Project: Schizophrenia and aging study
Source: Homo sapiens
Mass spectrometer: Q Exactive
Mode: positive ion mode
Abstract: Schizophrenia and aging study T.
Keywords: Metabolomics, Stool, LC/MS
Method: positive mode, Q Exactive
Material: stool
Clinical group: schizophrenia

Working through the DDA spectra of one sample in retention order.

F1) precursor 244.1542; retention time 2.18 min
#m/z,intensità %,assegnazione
211.1331,10.4,
211.0969,3.0,
193.1225,5.2,
175.1120,3.4,
169.1223,6.9,C10H17O2+ loss of C2H5NO2
153.0908,8.9,C9H13O2+ loss of C3H9NO2
135.0806,8.8,C9H11O+ loss of C3H11NO3
133.1016,3.3,
123.0806,3.1,
109.0648,7.3,C7H9O+ loss of C5H13NO3
99.0441,19.5,C5H7O2+ loss of C7H15NO2
95.0492,10.8,C6H7O+ loss of C6H15NO3
86.0965,100.0,C5H12N+ loss of C7H10O4
69.0702,7.4,C5H9+ loss of C7H13NO4
Call: The ion is C12H22NO4+.

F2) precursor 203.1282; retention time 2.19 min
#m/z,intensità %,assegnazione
203.1280,21.3,C10H19O4+ precursor
187.0967,19.7,C9H15O4+ loss of CH4
169.0859,37.3,C9H13O3+ loss of CH6O
151.0755,86.0,C9H11O2+ loss of CH8O2
141.0912,21.0,C8H13O2+ loss of C2H6O2
123.0806,100.0,C8H11O+ loss of C2H8O3
111.0806,15.5,C7H11O+ loss of C3H8O3
109.0651,19.7,C7H9O+ loss of C3H10O3
95.0854,18.2,C7H11+ loss of C3H8O4
93.0699,11.4,C7H9+ loss of C3H10O4
83.0856,43.3,C6H11+ loss of C4H8O4
81.0700,19.3,C6H9+ loss of C4H10O4
67.0545,9.6,C5H7+ loss of C5H12O4
55.0547,13.8,C4H7+ loss of C6H12O4
Call: The ion is C10H19O4+.

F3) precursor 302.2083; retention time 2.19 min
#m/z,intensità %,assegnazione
285.1219,8.7,
267.1226,15.8,
209.1178,8.8,C12H17O3+ loss of C2H11N3O
185.1288,25.2,C9H17N2O2+ loss of C5H11NO2
171.1130,17.7,C8H15N2O2+ loss of C6H13NO2
157.1336,100.0,C8H17N2O+ loss of C6H11NO3
144.1023,8.9,C7H14NO2+ loss of C7H14N2O2
143.1179,36.5,C7H15N2O+ loss of C7H13NO3
132.1022,8.4,C6H14NO2+ loss of C8H14N2O2
123.0806,8.3,C8H11O+ loss of C6H17N3O3
99.0439,9.6,C5H7O2+
86.0965,81.2,C5H12N+
74.0967,20.4,C4H12N+
72.0810,50.7,C4H10N+
Call: C14H28N3O4+; most likely C14H27N3O4 as [M+H]+. No structure assigned.
